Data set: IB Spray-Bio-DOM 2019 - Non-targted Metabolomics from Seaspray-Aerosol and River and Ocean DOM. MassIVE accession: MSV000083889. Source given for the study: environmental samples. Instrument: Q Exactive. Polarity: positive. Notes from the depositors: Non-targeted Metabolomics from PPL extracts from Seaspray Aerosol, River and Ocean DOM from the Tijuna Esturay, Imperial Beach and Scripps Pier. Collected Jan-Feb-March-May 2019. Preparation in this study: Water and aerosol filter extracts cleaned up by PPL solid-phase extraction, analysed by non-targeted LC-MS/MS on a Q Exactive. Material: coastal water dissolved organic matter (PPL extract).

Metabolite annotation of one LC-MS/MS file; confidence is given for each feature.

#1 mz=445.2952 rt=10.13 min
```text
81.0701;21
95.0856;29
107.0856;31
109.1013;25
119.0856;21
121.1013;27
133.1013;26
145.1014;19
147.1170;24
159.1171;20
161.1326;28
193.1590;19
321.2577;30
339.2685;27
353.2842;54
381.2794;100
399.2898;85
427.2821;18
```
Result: Composition C27H41O5+; not identified further. (p = 0.99).
Assigned peaks: 81.0701 C6H9+; 95.0856 C7H11+; 107.0856 C8H11+; 109.1013 C8H13+; 119.0856 C9H11+; 121.1013 C9H13+; 145.1014 C11H13+; 147.1170 C11H15+; 159.1171 C12H15+; 161.1326 C12H17+; 193.1590 C13H21O+; 321.2577 C24H33+; 339.2685 C24H35O+; 353.2842 C25H37O+ loss of C2H4O4; 381.2794 C26H37O2+ loss of CH2O2 + H2O; 399.2898 C26H39O3+ loss of CH2O2

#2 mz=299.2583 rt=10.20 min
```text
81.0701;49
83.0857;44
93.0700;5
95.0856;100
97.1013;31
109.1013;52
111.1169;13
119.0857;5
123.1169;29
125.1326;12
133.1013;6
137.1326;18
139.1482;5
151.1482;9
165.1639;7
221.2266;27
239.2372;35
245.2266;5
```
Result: Composition C18H35O3+; not identified further. (p = 1.00).
Assigned peaks: 81.0701 C6H9+; 83.0857 C6H11+; 93.0700 C7H9+; 95.0856 C7H11+; 97.1013 C7H13+; 109.1013 C8H13+; 111.1169 C8H15+; 119.0857 C9H11+; 123.1169 C9H15+; 125.1326 C9H17+; 137.1326 C10H17+; 139.1482 C10H19+; 151.1482 C11H19+; 165.1639 C12H21+; 221.2266 C16H29+ loss of C2H6O3; 239.2372 C16H31O+ loss of C2H4O2; 245.2266 C18H29+ loss of 3 H2O

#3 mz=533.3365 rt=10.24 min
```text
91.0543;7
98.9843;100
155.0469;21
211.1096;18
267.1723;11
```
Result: Composition C24H55O8P2+; not identified further. Likely class: Organic phosphoric acids and derivatives. (p = 0.99).
Chance of each structure for C12H27O4P [2M+H]+: Tributyl phosphate, CCCCOP(=O)(OCCCC)OCCCC, p=0.30; Triisobutyl phosphate, CC(C)COP(=O)(OCC(C)C)OCC(C)C, p=0.09; none of these, p=0.61
Assigned peaks: 91.0543 C7H7+; 98.9843 H4O4P+; 155.0469 C4H12O4P+; 211.1096 C8H20O4P+; 267.1723 C12H28O4P+

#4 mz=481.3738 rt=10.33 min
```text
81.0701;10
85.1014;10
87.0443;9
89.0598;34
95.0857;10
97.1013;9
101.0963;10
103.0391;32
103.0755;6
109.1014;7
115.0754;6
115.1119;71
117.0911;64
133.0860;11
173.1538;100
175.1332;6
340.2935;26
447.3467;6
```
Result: Ion C25H53O8+, likely [M+H]+ of C25H52O8; structure open. Likely class: Organooxygen compounds. (p = 0.94).
Chance of each structure for C25H52O8 [M+H]+: CCCCOCC(C)OCC(C)OCC(C)OCC(C)OCC(C)OCC(C)OCC(C)O, p=0.14; none of these, p=0.86
Assigned peaks: 81.0701 C6H9+; 85.1014 C6H13+; 87.0443 C4H7O2+; 89.0598 C4H9O2+; 95.0857 C7H11+; 97.1013 C7H13+; 101.0963 C6H13O+; 103.0391 C4H7O3+; 103.0755 C5H11O2+; 109.1014 C8H13+; 115.0754 C6H11O2+; 115.1119 C7H15O+; 117.0911 C6H13O2+; 173.1538 C10H21O2+; 175.1332 C9H19O3+

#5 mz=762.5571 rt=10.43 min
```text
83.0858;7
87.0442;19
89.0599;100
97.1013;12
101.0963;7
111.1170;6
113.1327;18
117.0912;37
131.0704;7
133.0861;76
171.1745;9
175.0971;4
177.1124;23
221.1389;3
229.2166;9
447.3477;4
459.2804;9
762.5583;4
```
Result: Ion C37H80NO14+, likely [M+NH4]+ of C37H76O14; structure open. (p = 0.93).
Chance of each structure for C37H76O14 [M+NH4]+: CCCCCCCCOCC(C)OCC(C)OCC(C)OCCOCCOCCOCCOCCOCCOCCOCCOCCOCCO (in silico), p=0.17; CCCCCCCCCCCOCCOCCOCCOCCOCCOCCOCCOCCOCCOCCOCCOCCOCCO, p=0.04; none of these, p=0.79
Assigned peaks: 83.0858 C6H11+; 87.0442 C4H7O2+; 89.0599 C4H9O2+; 97.1013 C7H13+; 101.0963 C6H13O+; 111.1170 C8H15+; 113.1327 C8H17+; 117.0912 C6H13O2+; 131.0704 C6H11O3+; 171.1745 C11H23O+; 175.0971 C8H15O4+; 177.1124 C8H17O4+; 229.2166 C14H29O2+; 459.2804 C20H43O11+; 762.5583 C37H80NO14+ (precursor)

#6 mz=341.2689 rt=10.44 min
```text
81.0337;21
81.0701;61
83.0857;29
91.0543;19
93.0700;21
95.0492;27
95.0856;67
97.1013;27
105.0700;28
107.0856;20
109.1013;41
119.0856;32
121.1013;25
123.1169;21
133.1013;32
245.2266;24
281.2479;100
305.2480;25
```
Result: Ion C20H37O4+, likely [M+H]+ of C20H36O4; structure open. (p = 0.84).
Assigned peaks: 81.0337 C5H5O+; 81.0701 C6H9+; 83.0857 C6H11+; 91.0543 C7H7+; 93.0700 C7H9+; 95.0492 C6H7O+; 95.0856 C7H11+; 97.1013 C7H13+; 105.0700 C8H9+; 107.0856 C8H11+; 109.1013 C8H13+; 119.0856 C9H11+; 121.1013 C9H13+; 123.1169 C9H15+; 245.2266 C18H29+ loss of C2H8O4; 281.2479 C18H33O2+ loss of C2H4O2; 305.2480 C20H33O2+ loss of 2 H2O

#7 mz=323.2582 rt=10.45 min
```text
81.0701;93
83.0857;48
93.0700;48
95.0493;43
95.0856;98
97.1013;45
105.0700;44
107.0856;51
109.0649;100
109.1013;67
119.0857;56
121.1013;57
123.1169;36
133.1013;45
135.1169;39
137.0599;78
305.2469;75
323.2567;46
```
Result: Composition C20H35O3+; not identified further. (p = 1.00).
Assigned peaks: 81.0701 C6H9+; 83.0857 C6H11+; 93.0700 C7H9+; 95.0493 C6H7O+; 95.0856 C7H11+; 97.1013 C7H13+; 105.0700 C8H9+; 107.0856 C8H11+; 109.0649 C7H9O+; 109.1013 C8H13+; 119.0857 C9H11+; 121.1013 C9H13+; 123.1169 C9H15+; 135.1169 C10H15+; 137.0599 C8H9O2+; 305.2469 C20H33O2+ loss of H2O; 323.2567 C20H35O3+ (precursor)

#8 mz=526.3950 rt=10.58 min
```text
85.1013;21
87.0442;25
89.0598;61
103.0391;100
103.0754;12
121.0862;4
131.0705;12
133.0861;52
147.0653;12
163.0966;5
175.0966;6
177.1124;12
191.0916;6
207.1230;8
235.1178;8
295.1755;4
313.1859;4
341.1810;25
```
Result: Ion C26H56NO9+, likely [M+NH4]+ of C26H52O9; structure open. (p = 0.95).
Chance of each structure for C26H52O9 [M+NH4]+: CCCCCCCCCCCCOCCOCCOCCOCCOCCOCCOCC(=O)O, p=0.18; none of these, p=0.82
Assigned peaks: 85.1013 C6H13+; 87.0442 C4H7O2+; 89.0598 C4H9O2+; 103.0391 C4H7O3+; 103.0754 C5H11O2+; 131.0705 C6H11O3+; 147.0653 C6H11O4+; 163.0966 C7H15O4+; 175.0966 C8H15O4+; 177.1124 C8H17O4+; 191.0916 C8H15O5+; 207.1230 C9H19O5+; 235.1178 C10H19O6+; 341.1810 C14H29O9+

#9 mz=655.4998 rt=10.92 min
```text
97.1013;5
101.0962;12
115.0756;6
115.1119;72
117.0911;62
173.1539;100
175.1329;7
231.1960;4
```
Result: Composition C34H71O11+; not identified further. Likely class: Organooxygen compounds. (p = 0.98).
Assigned peaks: 97.1013 C7H13+; 101.0962 C6H13O+; 115.0756 C6H11O2+; 115.1119 C7H15O+; 117.0911 C6H13O2+; 173.1539 C10H21O2+; 175.1329 C9H19O3+

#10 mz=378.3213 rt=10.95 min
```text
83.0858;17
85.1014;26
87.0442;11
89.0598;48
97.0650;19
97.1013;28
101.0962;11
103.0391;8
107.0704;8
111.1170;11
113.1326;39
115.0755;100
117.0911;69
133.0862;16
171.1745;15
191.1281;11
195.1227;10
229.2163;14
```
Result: Ion C20H44NO5+, likely [M+NH4]+ of C20H40O5; structure open. (p = 0.92).
Assigned peaks: 83.0858 C6H11+; 85.1014 C6H13+; 87.0442 C4H7O2+; 97.0650 C6H9O+; 97.1013 C7H13+; 101.0962 C6H13O+; 103.0391 C4H7O3+; 107.0704 C4H11O3+; 111.1170 C8H15+; 113.1326 C8H17+; 115.0755 C6H11O2+; 117.0911 C6H13O2+; 171.1745 C11H23O+; 191.1281 C9H19O4+; 195.1227 C8H19O5+; 229.2163 C14H29O2+

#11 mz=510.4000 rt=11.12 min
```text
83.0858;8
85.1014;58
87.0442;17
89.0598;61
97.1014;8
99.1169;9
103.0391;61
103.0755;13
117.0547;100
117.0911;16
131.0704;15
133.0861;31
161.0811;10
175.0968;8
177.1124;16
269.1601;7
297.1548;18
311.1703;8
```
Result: Ion C26H56NO8+, likely [M+NH4]+ of C26H52O8; structure open. (p = 0.95).
Chance of each structure for C26H52O8 [M+NH4]+: CCCCCCCCCCCCCOCCOCCOCCOCCOCCOCC(=O)OC, p=0.52; none of these, p=0.48
Assigned peaks: 83.0858 C6H11+; 85.1014 C6H13+; 87.0442 C4H7O2+; 89.0598 C4H9O2+; 97.1014 C7H13+; 99.1169 C7H15+; 103.0391 C4H7O3+; 103.0755 C5H11O2+; 117.0547 C5H9O3+; 117.0911 C6H13O2+; 131.0704 C6H11O3+; 161.0811 C7H13O4+; 175.0968 C8H15O4+; 177.1124 C8H17O4+; 269.1601 C11H25O7+; 297.1548 C12H25O8+; 311.1703 C13H27O8+

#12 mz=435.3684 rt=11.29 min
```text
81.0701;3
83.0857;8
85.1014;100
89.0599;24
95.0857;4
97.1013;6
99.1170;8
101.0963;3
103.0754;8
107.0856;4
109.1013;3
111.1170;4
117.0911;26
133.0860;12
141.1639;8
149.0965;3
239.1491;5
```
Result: Ion C24H51O6+, likely [M+H]+ of C24H50O6; structure open. Likely class: Organooxygen compounds. (p = 0.96).
Chance of each structure for C24H50O6 [M+H]+: CCCCCCCCCCCCOCC(C)OCC(C)OCCOCCOCCO, p=0.16; CCCCCCCCCCCCCCOCCOCCOCCOCCOCCO, p=0.13; CCCCCCCCCCOCC(C)OCC(C)OCC(C)OCC(C)OCCO (in silico), p=0.05; none of these, p=0.66
Assigned peaks: 83.0857 C6H11+; 85.1014 C6H13+; 97.1013 C7H13+; 99.1170 C7H15+; 103.0754 C5H11O2+; 117.0911 C6H13O2+; 141.1639 C10H21+; 239.1491 C10H23O6+
